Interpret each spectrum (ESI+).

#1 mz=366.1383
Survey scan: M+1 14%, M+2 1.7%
60.045 Th, 30 "C2H6NO+" | 61.029 Th, 15 "C2H5O2+" | 69.034 Th, 2 | 73.028 Th, 6 "C3H5O2+" | 80.049 Th, 2 | 84.044 Th, 16 "C4H6NO+" | 85.028 Th, 14 "C4H5O2+" | 91.039 Th, 17 "C3H7O3+" | 96.044 Th, 15 "C5H6NO+" | 97.028 Th, 16 "C5H5O2+" | 98.060 Th, 16 "C5H8NO+" | 108.044 Th, 6 "C6H6NO+" | 109.028 Th, 4 "C6H5O2+" | 126.055 Th, 78 "C6H8NO2+" | 127.039 Th, 12 "C6H7O3+" | 138.055 Th, 89 "C7H8NO2+" | 144.066 Th, 100 "C6H10NO3+" | 168.066 Th, 24 "C8H10NO3+" | 186.076 Th, 61 "C8H12NO4+" | 204.087 Th, 16 "C8H14NO5+"
Result: Ion formula C14H24NO10+; adduct and structure open. Class: Organooxygen compounds. Retention 14.5 min.

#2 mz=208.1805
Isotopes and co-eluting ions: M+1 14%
70.065 Th, 14 "C4H8N+" | 84.081 Th, 6 "C5H10N+" | 96.081 Th, 1 | 125.107 Th, 2 | 137.107 Th, 7 "C8H13N2+ (loss of C4H9N)" | 139.123 Th, 53 "C8H15N2+ (loss of C4H7N)" | 140.143 Th, 1 | 163.123 Th, 3 "C10H15N2+ (loss of C2H7N)" | 165.139 Th, 20 "C10H17N2+ (loss of C2H5N)" | 167.154 Th, 5 "C10H19N2+ (loss of C2H3N)" | 208.181 Th, 100 "C12H22N3+ precursor"
Result: Ion formula C12H22N3+; adduct and structure open. Retention 13.6 min.
Possible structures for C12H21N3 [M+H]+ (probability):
1,6,11-triazatetracyclo[10.3.0.02,6.07,11]pentadecane, C1CC2N(C1)C1CCCN1C1CCCN21, p=15%
1,3,5-tris(prop-2-enyl)-1,3,5-triazinane, C=CCN1CN(CC=C)CN(CC=C)C1, p=13%
1,4,7-tris(ethenyl)-1,4,7-triazonane, C=CN1CCN(C=C)CCN(C=C)CC1, p=5%
other, p=67%

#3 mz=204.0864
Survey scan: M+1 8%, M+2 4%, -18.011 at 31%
60.045 Th, 28 "C2H6NO+" | 68.050 Th, 4 "C4H6N+" | 69.034 Th, 2 | 70.065 Th, 3 | 72.044 Th, 5 "C3H6NO+" | 80.050 Th, 6 "C5H6N+" | 81.033 Th, 3 "C5H5O+" | 84.044 Th, 50 "C4H6NO+" | 96.044 Th, 35 "C5H6NO+" | 97.028 Th, 13 "C5H5O2+" | 98.060 Th, 34 "C5H8NO+" | 99.044 Th, 3 "C5H7O2+" | 108.044 Th, 7 "C6H6NO+ (loss of C2H8O4)" | 109.029 Th, 8 "C6H5O2+ (loss of C2H9NO3)" | 114.055 Th, 3 | 116.071 Th, 3 | 126.055 Th, 100 "C6H8NO2+ (loss of C2H6O3)" | 127.039 Th, 8 "C6H7O3+ (loss of C2H7NO2)" | 138.055 Th, 73 "C7H8NO2+ (loss of CH6O3)" | 144.066 Th, 93 "C6H10NO3+ (loss of C2H4O2)" | 150.055 Th, 3 | 168.066 Th, 7 "C8H10NO3+ (loss of 2 H2O)" | 186.076 Th, 10 "C8H12NO4+ (loss of H2O)"
Result: Level 2: N-acetylglucosamine | C8H15NO6 | [M+H-H2O]+ | CC(=O)NC1C(O)OC(CO)C(O)C1O The isomer N-Acetyl-D-Mannosamine (CC(O)=NC(C=O)C(O)C(O)C(O)CO) fits about as well. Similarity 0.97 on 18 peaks. Retention 13.7 min.

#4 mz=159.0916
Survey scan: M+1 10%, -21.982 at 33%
70.065 Th, 3 "C4H8N+ (loss of C6H3N)" | 72.044 Th, 4 | 72.081 Th, 2 | 76.928 Th, 6 | 86.084 Th, 1 | 114.055 Th, 1 | 115.054 Th, 2 | 115.123 Th, 3 | 117.057 Th, 2 | 130.065 Th, 12 "C9H8N+ (loss of CH3N)" | 132.081 Th, 55 "C9H10N+ (loss of HCN)" | 142.065 Th, 8 "C10H8N+ (loss of NH3)" | 159.092 Th, 100 "C10H11N2+ precursor"
Result: Ion C10H11N2+, likely [M+H]+ of C10H10N2; structure open. Retention 14.3 min.
Possible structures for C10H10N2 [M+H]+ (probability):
1,2,3,4-tetrahydropyrrolo[2,3-b]indole, c1ccc2c3c([nH]c2c1)NCC3, p=15%
other, p=85%

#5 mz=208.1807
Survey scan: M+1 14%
70.065 Th, 15 "C4H8N+" | 82.065 Th, 3 "C5H8N+" | 84.081 Th, 7 "C5H10N+" | 88.076 Th, 11 | 120.011 Th, 1 | 120.996 Th, 5 | 128.070 Th, 1 | 137.108 Th, 6 "C8H13N2+ (loss of C4H9N)" | 139.123 Th, 56 "C8H15N2+ (loss of C4H7N)" | 165.139 Th, 15 "C10H17N2+ (loss of C2H5N)" | 167.154 Th, 2 | 208.181 Th, 100 "C12H22N3+ precursor"
Result: Ion formula C12H22N3+; adduct and structure open. Retention 14.0 min.
Possible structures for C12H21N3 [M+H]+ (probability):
1,6,11-triazatetracyclo[10.3.0.02,6.07,11]pentadecane, C1CC2N(C1)C1CCCN1C1CCCN21, p=15%
1,3,5-tris(prop-2-enyl)-1,3,5-triazinane, C=CCN1CN(CC=C)CN(CC=C)C1, p=13%
1,4,7-tris(ethenyl)-1,4,7-triazonane, C=CN1CCN(C=C)CCN(C=C)CC1, p=5%
other, p=67%

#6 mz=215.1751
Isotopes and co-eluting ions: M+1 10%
58.065 Th, 16 "C3H8N+" | 70.065 Th, 4 "C4H8N+" | 72.081 Th, 2 | 112.076 Th, 31 "C6H10NO+" | 115.087 Th, 3 | 123.117 Th, 30 "C9H15+ (loss of C2H8N2O2)" | 140.143 Th, 3 | 141.102 Th, 6 "C7H13N2O+ (loss of C4H10O)" | 142.086 Th, 3 | 152.144 Th, 3 | 168.138 Th, 12 "C10H18NO+ (loss of CH5NO)" | 169.170 Th, 20 "C10H21N2+ (loss of CH2O2)" | 173.985 Th, 2 | 185.165 Th, 100 "C10H21N2O+ (loss of CH2O)" | 197.165 Th, 4 | 215.175 Th, 64 "C11H23N2O2+ precursor"
Result: Ion C11H23N2O2+, likely [M+H]+ of C11H22N2O2; structure open. Retention 13.4 min.
Possible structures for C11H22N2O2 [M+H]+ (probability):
CC1(C)CC(NC=O)CC(C)(C)N1CO (in silico), p=14%
N-(1-methoxy-2,2,6,6-tetramethylpiperidin-4-yl)formamide, CON1C(C)(C)CC(NC=O)CC1(C)C, p=3%
other, p=83%

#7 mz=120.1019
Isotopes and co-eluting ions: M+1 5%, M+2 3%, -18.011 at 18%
58.065 Th, 2 "C3H8N+ (loss of C2H6O2)" | 59.073 Th, 1 | 60.081 Th, 1 | 96.995 Th, 2 | 102.091 Th, 47 "C5H12NO+ (loss of H2O)" | 120.102 Th, 100 "C5H14NO2+ precursor"
Result: Ion formula C5H14NO2+; adduct and structure open. Class: Organonitrogen compounds. Retention 14.0 min.
Possible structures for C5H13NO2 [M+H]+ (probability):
1-hydroxy-2-(trimethylazaniumyl)ethanolate, C[N+](C)(C)CC([O-])O, p=29%
other, p=71%

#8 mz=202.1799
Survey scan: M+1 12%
57.070 Th, 1 | 62.060 Th, 23 "C2H8NO+" | 85.065 Th, 4 "C5H9O+" | 102.091 Th, 51 "C5H12NO+" | 123.117 Th, 3 "C9H15+ (loss of C2H9NO2)" | 146.118 Th, 2 "C7H16NO2+ (loss of C4H8)" | 202.180 Th, 100 "C11H24NO2+ precursor"
Result: [M+H]+, C11H23NO2, CC1(C)CC(O)CC(C)(C)N1CCO, 4-Hydroxy-1-(2-hydroxyethyl)-2,2,6,6-tetramethylpiperidine [level 2]. Retention 13.5 min.

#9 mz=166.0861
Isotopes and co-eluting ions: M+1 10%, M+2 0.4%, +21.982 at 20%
103.054 Th, 3 | 107.049 Th, 2 | 120.081 Th, 100 "C8H10N+ phenylalanine immonium" | 131.049 Th, 3 | 166.086 Th, 2 "C9H12NO2+ precursor"
Result: [M+H]+ of C9H11NO2: Phenylalanine, NC(Cc1ccccc1)C(=O)O. Class: Carboxylic acids and derivatives. Retention 14.3 min.
Possible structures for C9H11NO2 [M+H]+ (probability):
Phenylalanine, NC(Cc1ccccc1)C(=O)O, p=94%
other, p=6%

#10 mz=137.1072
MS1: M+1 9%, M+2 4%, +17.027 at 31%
81.070 Th, 1 "C6H9+ (loss of C2H4N2)" | 94.040 Th, 1 | 95.086 Th, 2 "C7H11+ (loss of CH2N2)" | 109.076 Th, 21 "C6H9N2+ (loss of C2H4)" | 110.035 Th, 1 | 119.035 Th, 1 | 137.107 Th, 100 "C8H13N2+ precursor"
Result: Ion formula C8H13N2+; adduct and structure open. Retention 13.9 min.

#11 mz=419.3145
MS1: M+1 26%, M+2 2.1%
57.070 Th, 54 "C4H9+" | 71.086 Th, 100 "C5H11+" | 85.101 Th, 50 "C6H13+" | 149.023 Th, 92 "C8H5O3+"
Result: Level 4: C26H43O4+. Retention 13.8 min.

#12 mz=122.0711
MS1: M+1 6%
54.034 Th, 3 "C3H4N+ (loss of C3H4N2)" | 56.050 Th, 3 | 80.049 Th, 7 "C5H6N+ (loss of CH2N2)" | 81.045 Th, 70 "C4H5N2+ (loss of C2H3N)" | 104.071 Th, 5 | 122.071 Th, 100 "C6H8N3+ precursor"
Result: Ion formula C6H8N3+; adduct and structure open. Retention 14.4 min.

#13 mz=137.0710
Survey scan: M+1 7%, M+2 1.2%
94.065 Th, 4 "C6H8N+ (loss of HNCO)" | 95.085 Th, 1 | 109.076 Th, 8 "C6H9N2+ (loss of CO)" | 110.060 Th, 1 "C6H8NO+ (loss of HCN)" | 137.071 Th, 100 "C7H9N2O+ precursor"
Result: Ion formula C7H9N2O+; adduct and structure open. Retention 14.1 min.

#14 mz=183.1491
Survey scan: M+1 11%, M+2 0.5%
72.081 Th, 4 "C4H10N+" | 125.107 Th, 3 | 138.128 Th, 100 "C9H16N+ (loss of CH3NO)" | 183.149 Th, 25 "C10H19N2O+ precursor"
Result: Ion formula probably C10H19N2O+. Another ion of the same compound would help confirm this. Retention 13.4 min.

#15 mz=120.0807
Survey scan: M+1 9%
77.039 Th, 1 | 91.054 Th, 2 "C7H7+ (loss of CH3N)" | 93.070 Th, 7 "C7H9+ (loss of HCN)" | 95.049 Th, 1 | 103.054 Th, 20 "C8H7+ (loss of NH3)" | 105.045 Th, 1 | 120.081 Th, 100 "C8H10N+ precursor"
Result: Ion formula C8H10N+; adduct and structure open. Possibly formed in the source. Retention 14.3 min.

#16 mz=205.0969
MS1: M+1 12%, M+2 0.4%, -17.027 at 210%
118.065 Th, 7 "C8H8N+ (loss of C3H5NO2)" | 132.081 Th, 6 "C9H10N+ (loss of C2H3NO2)" | 144.081 Th, 18 "C10H10N+ (loss of CH3NO2)" | 146.060 Th, 100 "C9H8NO+ (loss of C2H5NO)" | 159.092 Th, 12 "C10H11N2+ (loss of CH2O2)" | 170.060 Th, 6 "C11H8NO+ (loss of H2O + NH3)" | 188.071 Th, 89 "C11H10NO2+ (loss of NH3)"
Result: Tryptophan, C11H12N2O2, [M+H]+, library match (level 2). SMILES NC(Cc1c[nH]c2ccccc12)C(=O)O The spectrum does not separate it from O=C(O)CNCc1c[nH]c2ccccc12. Retention 14.2 min.

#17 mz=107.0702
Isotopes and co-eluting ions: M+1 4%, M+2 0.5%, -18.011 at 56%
51.913 Th, 3 | 63.044 Th, 12 "C2H7O2+ (loss of C2H4O)" | 89.060 Th, 100 "C4H9O2+ (loss of H2O)" | 90.949 Th, 3
Result: Ion formula C4H11O3+; adduct and structure open. Retention 14.1 min.
Possible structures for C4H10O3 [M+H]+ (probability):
Diethylene glycol, OCCOCCO, p=11%
1,2,4-Butanetriol, OCCC(O)CO, p=6%
3-methoxypropane-1,2-diol, COCC(O)CO, p=3%
other, p=80%

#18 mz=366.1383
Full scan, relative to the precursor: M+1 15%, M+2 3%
60.045 Th, 28 "C2H6NO+" | 61.029 Th, 13 "C2H5O2+" | 73.028 Th, 5 "C3H5O2+" | 80.049 Th, 3 | 84.044 Th, 14 "C4H6NO+" | 85.028 Th, 13 "C4H5O2+" | 91.039 Th, 16 "C3H7O3+" | 96.044 Th, 14 "C5H6NO+" | 97.028 Th, 16 "C5H5O2+" | 98.060 Th, 16 "C5H8NO+" | 108.044 Th, 6 "C6H6NO+" | 109.029 Th, 4 | 126.055 Th, 76 "C6H8NO2+" | 127.039 Th, 12 "C6H7O3+" | 138.055 Th, 93 "C7H8NO2+" | 144.066 Th, 100 "C6H10NO3+" | 168.066 Th, 27 "C8H10NO3+" | 186.076 Th, 60 "C8H12NO4+" | 204.087 Th, 14 "C8H14NO5+"
Result: Ion formula C14H24NO10+; adduct and structure open. Retention 13.9 min.

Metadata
Source: Mus musculus
MS platform: Thermo Exactive Plus Orbitrap
This injection: time: 9 h; treatment: medium control (no LPS, complete medium); genotype: wild type; material: bone marrow-derived macrophages; method: HILIC, positive mode; chromatography: HILIC; XBridge BEH Amide (150 x 2.1mm, 2.5um)
Dataset: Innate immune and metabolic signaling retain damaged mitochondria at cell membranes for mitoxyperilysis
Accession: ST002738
